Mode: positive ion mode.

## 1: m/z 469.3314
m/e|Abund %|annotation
95.0856|100|C7H11+
107.0856|87|C8H11+
109.1013|91|C8H13+
119.0856|96|C9H11+
121.1012|87|
133.1013|91|
145.1012|57|
147.1169|54|
159.1169|67|
161.1325|58|C12H17+
173.1329|64|C13H17+
187.1481|72|C14H19+
451.3274|55|
469.3335|79|C30H45O4+ precursor
Assignment: Likely formula C30H44O4 ([M+H]+, ion C30H45O4+). Estimated probability 0.82. Elutes at 325 s.
Ranked candidates for C30H44O4 [M+H]+: CC1(C(=O)O)CCC2(C)CCC3(C)C(=C2C1)CC(=O)C1C2(C)CCC(=O)C(C)(C)C2CCC13C: 0.07; CC1(C)CCC23CCC4(C)C(CCC5C6(C)CC(=O)C(=O)C(C)(C)C6CCC54C)C2C1OC3=O: 0.03; not listed: 0.90

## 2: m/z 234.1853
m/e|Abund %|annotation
81.0701|5|C6H9+
95.0856|6|C7H11+
98.0601|22|C5H8NO+
105.0699|8|C8H9+
107.0855|7|C8H11+
119.0856|7|C9H11+
133.1012|10|
137.1325|6|C10H17+ (loss of C5H7NO)
147.1169|5|
161.1325|24|C12H17+ (loss of C3H7NO)
178.1225|6|C11H16NO+ (loss of C4H8)
189.1638|22|C14H21+ (loss of CH3NO)
217.1589|13|C15H21O+ (loss of NH3)
234.1853|100|C15H24NO+ precursor
Assignment: Likely formula C15H23NO ([M+H]+, ion C15H24NO+). Estimated probability 0.82. Elutes at 333 s.

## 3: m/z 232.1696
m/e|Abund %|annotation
85.1011|2|
91.0543|17|C7H7+
105.0700|58|C8H9+
110.0713|3|
119.0856|12|C9H11+
133.1012|9|
134.0601|7|C8H8NO+ (loss of C7H14)
147.1167|2|
148.0757|26|C9H10NO+ (loss of C6H12)
162.0906|3|C10H12NO+ (loss of C5H10)
176.1065|3|C11H14NO+ (loss of C4H8)
187.1479|2|
215.1431|8|C15H19O+ (loss of NH3)
232.1696|100|C15H22NO+ precursor
Assignment: Likely formula C15H21NO ([M+H]+, ion C15H22NO+). Estimated probability 0.93. Elutes at 333 s.
Ranked candidates for C15H21NO [M+H]+: 5,5,8,8-tetramethyl-6,7-dihydronaphthalene-2-carboxamide, CC1(C)CCC(C)(C)c2cc(C(N)=O)ccc21: 0.33; CC1CCC(C(C)C)c2cc(C(N)=O)ccc21 (in silico): 0.10; not listed: 0.57

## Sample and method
Source given for the study: environmental samples
Mass spectrometer: Q Exactive
Sample: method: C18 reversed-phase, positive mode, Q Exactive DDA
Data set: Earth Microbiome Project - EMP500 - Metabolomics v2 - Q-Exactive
